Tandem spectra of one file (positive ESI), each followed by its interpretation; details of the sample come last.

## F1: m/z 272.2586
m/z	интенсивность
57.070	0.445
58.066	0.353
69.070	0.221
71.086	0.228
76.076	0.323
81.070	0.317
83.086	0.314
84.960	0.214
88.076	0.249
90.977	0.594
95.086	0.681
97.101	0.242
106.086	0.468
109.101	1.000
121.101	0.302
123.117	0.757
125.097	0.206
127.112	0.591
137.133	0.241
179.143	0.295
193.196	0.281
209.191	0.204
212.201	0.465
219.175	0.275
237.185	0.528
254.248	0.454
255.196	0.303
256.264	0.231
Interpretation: The ion is C16H34NO2+. Eluted at 288 s.
Peak assignments: 57.070 C4H9+; 69.070 C5H9+; 71.086 C5H11+; 81.070 C6H9+ (loss of C10H25NO2); 83.086 C6H11+ (loss of C10H23NO2); 95.086 C7H11+ (loss of C9H23NO2); 97.101 C7H13+ (loss of C9H21NO2); 109.101 C8H13+ (loss of C8H21NO2); 121.101 C9H13+ (loss of C7H21NO2); 123.117 C9H15+ (loss of C7H19NO2); 125.097 C8H13O+ (loss of C8H21NO); 127.112 C8H15O+ (loss of C8H19NO); 137.133 C10H17+ (loss of C6H17NO2); 193.196 C14H25+ (loss of C2H9NO2); 209.191 C14H25O+ (loss of C2H9NO); 212.201 C13H26NO+ (loss of C3H8O); 254.248 C16H32NO+ (loss of H2O)

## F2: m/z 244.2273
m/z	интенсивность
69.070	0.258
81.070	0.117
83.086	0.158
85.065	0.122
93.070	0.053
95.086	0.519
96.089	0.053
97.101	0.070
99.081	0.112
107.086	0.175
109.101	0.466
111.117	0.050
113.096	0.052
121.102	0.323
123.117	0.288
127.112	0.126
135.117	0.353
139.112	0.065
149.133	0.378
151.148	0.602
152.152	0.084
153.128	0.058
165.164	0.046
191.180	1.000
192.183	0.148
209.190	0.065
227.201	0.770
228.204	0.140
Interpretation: The ion is C14H30NO2+. Eluted at 289 s.
Peak assignments: 69.070 C5H9+ (loss of C9H21NO2); 81.070 C6H9+ (loss of C8H21NO2); 83.086 C6H11+ (loss of C8H19NO2); 85.065 C5H9O+ (loss of C9H21NO); 93.070 C7H9+ (loss of C7H21NO2); 95.086 C7H11+ (loss of C7H19NO2); 97.101 C7H13+ (loss of C7H17NO2); 99.081 C6H11O+ (loss of C8H19NO); 107.086 C8H11+ (loss of C6H19NO2); 109.101 C8H13+ (loss of C6H17NO2); 111.117 C8H15+ (loss of C6H15NO2); 113.096 C7H13O+ (loss of C7H17NO); 121.102 C9H13+ (loss of C5H17NO2); 123.117 C9H15+ (loss of C5H15NO2); 127.112 C8H15O+ (loss of C6H15NO); 149.133 C11H17+ (loss of C3H13NO2); 151.148 C11H19+ (loss of C3H11NO2); 165.164 C12H21+ (loss of C2H9NO2); 191.180 C14H23+ (loss of 2 H2O + NH3); 209.190 C14H25O+ (loss of H2O + NH3); 227.201 C14H27O2+ (loss of NH3)

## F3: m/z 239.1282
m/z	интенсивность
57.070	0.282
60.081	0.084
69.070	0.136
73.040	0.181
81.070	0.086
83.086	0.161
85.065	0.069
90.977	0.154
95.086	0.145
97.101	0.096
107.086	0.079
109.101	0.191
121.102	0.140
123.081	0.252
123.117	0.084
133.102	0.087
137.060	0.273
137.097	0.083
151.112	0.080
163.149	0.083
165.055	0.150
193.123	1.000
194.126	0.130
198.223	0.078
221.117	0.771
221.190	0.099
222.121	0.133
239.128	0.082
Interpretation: Likely formula C13H18O4 ([M+H]+, ion C13H19O4+). Eluted at 299 s.
Peak assignments: 57.070 C4H9+ (loss of C9H10O4); 69.070 C5H9+ (loss of C8H10O4); 81.070 C6H9+ (loss of C7H10O4); 83.086 C6H11+ (loss of C7H8O4); 85.065 C5H9O+ (loss of C8H10O3); 95.086 C7H11+ (loss of C6H8O4); 97.101 C7H13+ (loss of C6H6O4); 107.086 C8H11+ (loss of C5H8O4); 109.101 C8H13+ (loss of C5H6O4); 121.102 C9H13+ (loss of C4H6O4); 123.081 C8H11O+ (loss of C5H8O3); 123.117 C9H15+ (loss of C4H4O4); 133.102 C10H13+ (loss of C3H6O4); 137.060 C8H9O2+ (loss of C5H10O2); 137.097 C9H13O+ (loss of C4H6O3); 151.112 C10H15O+ (loss of C3H4O3); 165.055 C9H9O3+ (loss of C4H10O); 193.123 C12H17O2+ (loss of CH2O2); 221.117 C13H17O3+ (loss of H2O); 239.128 C13H19O4+ precursor

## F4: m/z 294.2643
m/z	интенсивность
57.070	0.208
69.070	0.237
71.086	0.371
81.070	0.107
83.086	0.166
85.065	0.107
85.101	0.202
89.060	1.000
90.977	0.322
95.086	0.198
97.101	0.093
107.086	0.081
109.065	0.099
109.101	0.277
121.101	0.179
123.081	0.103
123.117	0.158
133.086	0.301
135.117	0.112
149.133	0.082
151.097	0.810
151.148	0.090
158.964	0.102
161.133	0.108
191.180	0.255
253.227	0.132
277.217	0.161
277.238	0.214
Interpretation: Likely formula C15H32O4 ([M+NH4]+, ion C15H36NO4+). Likely class: Organooxygen compounds. Eluted at 303 s.
Peak assignments: 57.070 C4H9+; 69.070 C5H9+; 71.086 C5H11+; 81.070 C6H9+; 83.086 C6H11+; 85.065 C5H9O+; 85.101 C6H13+; 95.086 C7H11+ (loss of C8H25NO4); 97.101 C7H13+ (loss of C8H23NO4); 107.086 C8H11+ (loss of C7H25NO4); 109.065 C7H9O+ (loss of C8H27NO3); 109.101 C8H13+ (loss of C7H23NO4); 121.101 C9H13+ (loss of C6H23NO4); 123.081 C8H11O+ (loss of C7H25NO3); 123.117 C9H15+ (loss of C6H21NO4); 135.117 C10H15+ (loss of C5H21NO4); 149.133 C11H17+ (loss of C4H19NO4); 151.097 C6H15O4+ (loss of C9H21N); 151.148 C11H19+ (loss of C4H17NO4); 161.133 C12H17+ (loss of C3H19NO4); 191.180 C14H23+ (loss of CH13NO4); 277.238 C15H33O4+ (loss of NH3)
Structure candidates for C15H32O4 [M+NH4]+, most likely first: 2-[2-(2-nonoxyethoxy)ethoxy]ethanol, CCCCCCCCCOCCOCCOCCO, p=0.49; 2-[2-[2-(7-methyloctoxy)ethoxy]ethoxy]ethanol, CC(C)CCCCCCOCCOCCOCCO, p=0.04; 2-[2-[2-(6-methyloctoxy)ethoxy]ethoxy]ethanol, CCC(C)CCCCCOCCOCCOCCO, p=0.04; something else, p=0.43

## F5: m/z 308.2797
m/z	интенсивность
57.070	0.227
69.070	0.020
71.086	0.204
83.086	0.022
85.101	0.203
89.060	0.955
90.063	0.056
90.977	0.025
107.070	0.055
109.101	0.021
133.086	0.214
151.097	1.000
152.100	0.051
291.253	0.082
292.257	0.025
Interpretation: Likely formula C16H34O4 ([M+NH4]+, ion C16H38NO4+). Eluted at 322 s.
Peak assignments: 57.070 C4H9+; 71.086 C5H11+; 85.101 C6H13+; 107.070 C4H11O3+; 151.097 C6H15O4+ (loss of C10H23N); 291.253 C16H35O4+ (loss of NH3)
Structure candidates for C16H34O4 [M+NH4]+, most likely first: 2-[2-(2-decoxyethoxy)ethoxy]ethanol, CCCCCCCCCCOCCOCCOCCO, p=0.49; 2-[2-[2-(8-methylnonoxy)ethoxy]ethoxy]ethanol, CC(C)CCCCCCCOCCOCCOCCO, p=0.14; 2-[2-[2-(3-methylnonoxy)ethoxy]ethoxy]ethanol, CCCCCCC(C)CCOCCOCCOCCO, p=0.06; 2-[2-[2-(7-methylnonoxy)ethoxy]ethoxy]ethanol, CCC(C)CCCCCCOCCOCCOCCO, p=0.04; something else, p=0.27

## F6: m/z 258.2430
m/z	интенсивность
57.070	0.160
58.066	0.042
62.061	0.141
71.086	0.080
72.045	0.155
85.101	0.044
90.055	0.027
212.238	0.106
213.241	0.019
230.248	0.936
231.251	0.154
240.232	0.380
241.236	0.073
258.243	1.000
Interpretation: Likely formula C15H31NO2 ([M+H]+, ion C15H32NO2+). Likely class: Carboxylic acids and derivatives. Eluted at 323 s.
Peak assignments: 57.070 C4H9+; 58.066 C3H8N+; 62.061 C2H8NO+ (loss of C13H24O); 71.086 C5H11+ (loss of C10H21NO2); 72.045 C3H6NO+ (loss of C12H26O); 85.101 C6H13+ (loss of C9H19NO2); 212.238 C14H30N+ (loss of CH2O2); 230.248 C14H32NO+ (loss of CO); 240.232 C15H30NO+ (loss of H2O); 258.243 C15H32NO2+ precursor
Structure candidates for C15H31NO2 [M+H]+, most likely first: CCCCCCCCCCCCN(C=O)CCO (in silico), p=0.20; something else, p=0.80

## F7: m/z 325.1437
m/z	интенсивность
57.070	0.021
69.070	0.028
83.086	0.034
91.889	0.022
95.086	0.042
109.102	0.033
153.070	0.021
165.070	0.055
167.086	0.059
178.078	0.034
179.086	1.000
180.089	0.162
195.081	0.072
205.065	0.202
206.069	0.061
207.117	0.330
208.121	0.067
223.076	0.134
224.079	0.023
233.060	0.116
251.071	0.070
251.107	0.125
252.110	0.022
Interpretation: The ion is C20H21O4+. Eluted at 326 s.
Peak assignments: 95.086 C7H11+; 165.070 C13H9+ (loss of C7H12O4); 167.086 C13H11+ (loss of C7H10O4); 179.086 C14H11+ (loss of C6H10O4); 195.081 C14H11O+ (loss of C6H10O3); 205.065 C15H9O+ (loss of C5H12O3); 207.117 C16H15+ (loss of C4H6O4); 223.076 C15H11O2+ (loss of C5H10O2); 251.071 C16H11O3+ (loss of C4H10O); 251.107 C17H15O2+ (loss of C3H6O2)

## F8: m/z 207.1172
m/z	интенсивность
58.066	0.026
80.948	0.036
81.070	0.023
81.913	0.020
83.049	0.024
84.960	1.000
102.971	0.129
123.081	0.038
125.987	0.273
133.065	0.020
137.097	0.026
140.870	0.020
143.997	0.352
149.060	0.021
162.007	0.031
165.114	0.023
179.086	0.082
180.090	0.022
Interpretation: No confident match or formula. Eluted at 326 s.

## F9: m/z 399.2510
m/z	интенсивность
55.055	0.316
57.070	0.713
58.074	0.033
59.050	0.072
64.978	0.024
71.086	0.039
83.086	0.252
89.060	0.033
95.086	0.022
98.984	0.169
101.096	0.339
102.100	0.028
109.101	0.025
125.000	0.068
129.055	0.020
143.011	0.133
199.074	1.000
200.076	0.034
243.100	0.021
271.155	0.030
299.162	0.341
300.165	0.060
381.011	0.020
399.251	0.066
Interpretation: Tri(butoxyethyl)phosphate, CCCCOCCOP(=O)(OCCOCCCC)OCCOCCCC; C18H39O7P, [M+H]+. No standard was run. Eluted at 335 s.
Peak assignments: 55.055 C4H7+; 57.070 C4H9+; 59.050 C3H7O+; 83.086 C6H11+; 98.984 H4O4P+; 101.096 C6H13O+; 125.000 C2H6O4P+; 143.011 C2H8O5P+; 199.074 C6H16O5P+; 299.162 C12H28O6P+ (loss of C6H12O); 399.251 C18H40O7P+ precursor
Structure candidates for C18H39O7P [M+H]+, most likely first: Tri(butoxyethyl)phosphate, CCCCOCCOP(=O)(OCCOCCCC)OCCOCCCC, p=0.96; something else, p=0.04

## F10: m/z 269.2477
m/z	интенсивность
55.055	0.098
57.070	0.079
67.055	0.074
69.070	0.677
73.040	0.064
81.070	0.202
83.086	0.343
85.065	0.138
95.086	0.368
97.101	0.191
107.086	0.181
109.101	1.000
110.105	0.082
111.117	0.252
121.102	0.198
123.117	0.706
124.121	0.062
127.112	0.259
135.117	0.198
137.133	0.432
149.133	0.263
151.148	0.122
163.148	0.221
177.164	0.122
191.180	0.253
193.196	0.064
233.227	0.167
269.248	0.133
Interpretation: The ion is C17H33O2+. Eluted at 340 s.
Peak assignments: 55.055 C4H7+; 57.070 C4H9+; 67.055 C5H7+; 69.070 C5H9+; 81.070 C6H9+ (loss of C11H24O2); 83.086 C6H11+ (loss of C11H22O2); 85.065 C5H9O+ (loss of C12H24O); 95.086 C7H11+ (loss of C10H22O2); 97.101 C7H13+ (loss of C10H20O2); 107.086 C8H11+ (loss of C9H22O2); 109.101 C8H13+ (loss of C9H20O2); 111.117 C8H15+ (loss of C9H18O2); 121.102 C9H13+ (loss of C8H20O2); 123.117 C9H15+ (loss of C8H18O2); 127.112 C8H15O+ (loss of C9H18O); 135.117 C10H15+ (loss of C7H18O2); 137.133 C10H17+ (loss of C7H16O2); 151.148 C11H19+ (loss of C6H14O2); 191.180 C14H23+ (loss of C3H10O2); 193.196 C14H25+ (loss of C3H8O2); 233.227 C17H29+ (loss of 2 H2O); 269.248 C17H33O2+ precursor

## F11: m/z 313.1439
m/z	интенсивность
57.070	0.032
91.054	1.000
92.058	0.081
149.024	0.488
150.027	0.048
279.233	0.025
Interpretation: [M+H]+ of C19H20O4: Benzyl butyl phthalate, CCCCOC(=O)c1ccccc1C(=O)OCc1ccccc1, or an isomer much like it. Likely class: Benzene and substituted derivatives. Eluted at 343 s.
Peak assignments: 91.054 C7H7+; 149.024 C8H5O3+ (loss of C11H16O)
Structure candidates for C19H20O4 [M+H]+, most likely first: Benzyl butyl phthalate, CCCCOC(=O)c1ccccc1C(=O)OCc1ccccc1, p=0.93; something else, p=0.07

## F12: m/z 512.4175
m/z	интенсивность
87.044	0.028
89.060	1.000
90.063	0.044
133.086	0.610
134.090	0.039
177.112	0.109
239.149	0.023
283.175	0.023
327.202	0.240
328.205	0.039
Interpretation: Likely formula C26H54O8 ([M+NH4]+, ion C26H58NO8+). Likely class: Organooxygen compounds. Eluted at 353 s.
Peak assignments: 89.060 C4H9O2+; 133.086 C6H13O3+; 177.112 C8H17O4+; 327.202 C14H31O8+ (loss of C12H27N)
Structure candidates for C26H54O8 [M+NH4]+, most likely first: Dodecylheptaglycol, CCCCCCCCCCCCOCCOCCOCCOCCOCCOCCOCCO, p=0.30; CCCCCCCCCCC(C)OCCOCCOCCOCCOCCOCCOCCO (in silico), p=0.05; something else, p=0.65

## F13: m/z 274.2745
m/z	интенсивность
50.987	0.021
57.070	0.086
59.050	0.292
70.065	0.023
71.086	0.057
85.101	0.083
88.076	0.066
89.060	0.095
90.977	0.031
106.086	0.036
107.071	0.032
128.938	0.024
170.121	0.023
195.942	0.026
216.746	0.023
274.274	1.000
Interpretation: The ion is C16H36NO2+. Eluted at 363 s.
Peak assignments: 57.070 C4H9+; 59.050 C3H7O+; 70.065 C4H8N+; 71.086 C5H11+; 85.101 C6H13+ (loss of C10H23NO2); 88.076 C4H10NO+ (loss of C12H26O); 106.086 C4H12NO2+ (loss of C12H24); 274.274 C16H36NO2+ precursor

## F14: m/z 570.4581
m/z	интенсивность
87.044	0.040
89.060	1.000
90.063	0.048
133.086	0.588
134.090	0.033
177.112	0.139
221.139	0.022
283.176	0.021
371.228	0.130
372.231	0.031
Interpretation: Likely formula C29H60O9 ([M+NH4]+, ion C29H64NO9+). Likely class: Organooxygen compounds. Eluted at 370 s.
Peak assignments: 87.044 C4H7O2+; 89.060 C4H9O2+; 133.086 C6H13O3+; 177.112 C8H17O4+; 371.228 C16H35O9+ (loss of C13H29N)
Structure candidates for C29H60O9 [M+NH4]+, most likely first: CCCCCCCCCCCC(C)OCCOCCOCCOCCOCCOCCOCCOCCO, p=0.26; CCCCCCCCCCCCCOCCOCCOCCOCCOCCOCCOCCOCCO, p=0.14; CCCCCCCCCCC(CC)OCCOCCOCCOCCOCCOCCOCCOCCO (in silico), p=0.04; CCCCCCC(CCCCCC)OCCOCCOCCOCCOCCOCCOCCOCCO (in silico), p=0.03; something else, p=0.53

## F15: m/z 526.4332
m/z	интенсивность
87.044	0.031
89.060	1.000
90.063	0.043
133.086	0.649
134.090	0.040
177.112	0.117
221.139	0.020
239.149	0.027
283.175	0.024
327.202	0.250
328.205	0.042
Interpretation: Likely formula C27H56O8 ([M+NH4]+, ion C27H60NO8+). Likely class: Organooxygen compounds. Eluted at 372 s.
Peak assignments: 327.202 C14H31O8+ (loss of C13H29N)
Structure candidates for C27H56O8 [M+NH4]+, most likely first: CCCCCCCCCCCCCOCCOCCOCCOCCOCCOCCOCCO, p=0.19; CCCCCCCCCCCC(C)OCCOCCOCCOCCOCCOCCOCCO (in silico), p=0.10; something else, p=0.71

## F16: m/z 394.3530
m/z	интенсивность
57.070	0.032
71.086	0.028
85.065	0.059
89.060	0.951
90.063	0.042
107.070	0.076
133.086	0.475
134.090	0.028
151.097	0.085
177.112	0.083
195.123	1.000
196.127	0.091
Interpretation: Likely formula C21H44O5 ([M+NH4]+, ion C21H48NO5+). Likely class: Organooxygen compounds. Eluted at 376 s.
Peak assignments: 85.065 C5H9O+; 107.070 C4H11O3+; 151.097 C6H15O4+; 195.123 C8H19O5+ (loss of C13H29N)
Structure candidates for C21H44O5 [M+NH4]+, most likely first: 2-[2-[2-(2-tridecoxyethoxy)ethoxy]ethoxy]ethanol, CCCCCCCCCCCCCOCCOCCOCCOCCO, p=0.13; 2-[2-[2-(2-tridecan-7-yloxyethoxy)ethoxy]ethoxy]ethanol, CCCCCCC(CCCCCC)OCCOCCOCCOCCO, p=0.06; CCCCCCCCCCCC(C)OCCOCCOCCOCCO (in silico), p=0.04; something else, p=0.77

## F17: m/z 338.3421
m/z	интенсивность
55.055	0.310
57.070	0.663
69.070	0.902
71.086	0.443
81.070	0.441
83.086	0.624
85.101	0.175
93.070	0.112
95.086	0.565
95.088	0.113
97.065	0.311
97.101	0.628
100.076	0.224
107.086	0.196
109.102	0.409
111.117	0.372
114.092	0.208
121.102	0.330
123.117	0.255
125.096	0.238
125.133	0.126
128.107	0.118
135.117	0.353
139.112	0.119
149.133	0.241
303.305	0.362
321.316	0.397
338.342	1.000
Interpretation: FA 22:1 amide, C22H43NO, [M+H]+ (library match). The chain is known only by its carbons and double bonds. Eluted at 389 s.
Peak assignments: 55.055 C4H7+; 57.070 C4H9+; 69.070 C5H9+; 71.086 C5H11+; 81.070 C6H9+; 83.086 C6H11+; 85.101 C6H13+; 93.070 C7H9+; 95.086 C7H11+; 97.065 C6H9O+; 97.101 C7H13+; 100.076 C5H10NO+; 107.086 C8H11+; 109.102 C8H13+; 111.117 C8H15+; 114.092 C6H12NO+; 121.102 C9H13+; 123.117 C9H15+; 125.096 C8H13O+; 125.133 C9H17+; 128.107 C7H14NO+; 135.117 C10H15+; 139.112 C9H15O+ (loss of C13H29N); 149.133 C11H17+ (loss of C11H27NO); 303.305 C22H39+ (loss of H2O + NH3); 321.316 C22H41O+ (loss of NH3); 338.342 C22H44NO+ precursor

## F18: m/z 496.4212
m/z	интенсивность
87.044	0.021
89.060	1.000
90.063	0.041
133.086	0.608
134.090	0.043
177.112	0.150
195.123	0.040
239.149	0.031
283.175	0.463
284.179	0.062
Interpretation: Likely formula C26H54O7 ([M+NH4]+, ion C26H58NO7+). Eluted at 395 s.
Peak assignments: 283.175 C12H27O7+
Structure candidates for C26H54O7 [M+NH4]+, most likely first: 3,6,9,12,15,18-Hexaoxadotriacontan-1-ol, CCCCCCCCCCCCCCOCCOCCOCCOCCOCCOCCO, p=0.30; CCCCCCCCCCCCC(C)OCCOCCOCCOCCOCCOCCO (in silico), p=0.07; something else, p=0.63

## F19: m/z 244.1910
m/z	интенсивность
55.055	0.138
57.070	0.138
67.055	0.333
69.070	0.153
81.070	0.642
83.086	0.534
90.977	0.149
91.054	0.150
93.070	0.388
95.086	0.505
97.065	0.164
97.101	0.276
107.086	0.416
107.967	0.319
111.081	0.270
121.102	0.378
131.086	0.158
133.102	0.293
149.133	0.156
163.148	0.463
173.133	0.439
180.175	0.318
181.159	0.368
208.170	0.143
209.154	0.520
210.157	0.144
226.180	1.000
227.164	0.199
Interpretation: The ion is C13H26NO3+. Eluted at 412 s.
Peak assignments: 55.055 C4H7+ (loss of C9H19NO3); 57.070 C4H9+ (loss of C9H17NO3); 67.055 C5H7+ (loss of C8H19NO3); 69.070 C5H9+ (loss of C8H17NO3); 81.070 C6H9+ (loss of C7H17NO3); 83.086 C6H11+ (loss of C7H15NO3); 91.054 C7H7+ (loss of C6H19NO3); 93.070 C7H9+ (loss of C6H17NO3); 95.086 C7H11+ (loss of C6H15NO3); 97.065 C6H9O+ (loss of C7H17NO2); 97.101 C7H13+ (loss of C6H13NO3); 107.086 C8H11+ (loss of C5H15NO3); 111.081 C7H11O+ (loss of C6H15NO2); 121.102 C9H13+ (loss of C4H13NO3); 131.086 C10H11+ (loss of C3H15NO3); 133.102 C10H13+ (loss of C3H13NO3); 149.133 C11H17+ (loss of C2H9NO3); 163.148 C12H19+ (loss of CH7NO3); 173.133 C13H17+ (loss of H9NO3); 180.175 C12H22N+ (loss of CH2O2 + H2O); 181.159 C12H21O+ (loss of CH5NO2); 208.170 C13H22NO+ (loss of 2 H2O); 209.154 C13H21O2+ (loss of H2O + NH3); 226.180 C13H24NO2+ (loss of H2O); 227.164 C13H23O3+ (loss of NH3)
Structure candidates for C13H25NO3 [M+H]+, most likely first: 13-amino-13-oxotridecanoic acid, NC(=O)CCCCCCCCCCCC(=O)O (in silico), p=0.13; something else, p=0.87

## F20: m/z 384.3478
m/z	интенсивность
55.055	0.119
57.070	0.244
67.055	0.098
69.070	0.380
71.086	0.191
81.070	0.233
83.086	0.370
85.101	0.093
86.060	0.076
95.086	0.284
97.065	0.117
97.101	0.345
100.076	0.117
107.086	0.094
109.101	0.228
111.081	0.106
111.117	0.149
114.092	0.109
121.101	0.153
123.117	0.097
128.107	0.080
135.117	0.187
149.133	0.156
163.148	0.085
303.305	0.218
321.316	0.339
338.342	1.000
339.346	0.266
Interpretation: Likely formula C23H45NO3 ([M+H]+, ion C23H46NO3+). Eluted at 419 s.
Peak assignments: 55.055 C4H7+; 57.070 C4H9+; 67.055 C5H7+; 69.070 C5H9+; 71.086 C5H11+; 81.070 C6H9+; 83.086 C6H11+; 85.101 C6H13+; 86.060 C4H8NO+; 95.086 C7H11+; 97.065 C6H9O+; 97.101 C7H13+; 100.076 C5H10NO+; 107.086 C8H11+; 109.101 C8H13+; 111.081 C7H11O+; 111.117 C8H15+; 114.092 C6H12NO+; 121.101 C9H13+; 123.117 C9H15+; 128.107 C7H14NO+; 135.117 C10H15+; 149.133 C11H17+; 163.148 C12H19+; 303.305 C22H39+ (loss of CH7NO3); 321.316 C22H41O+ (loss of CH5NO2); 338.342 C22H44NO+ (loss of CH2O2)

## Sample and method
Sample: blank or medium control
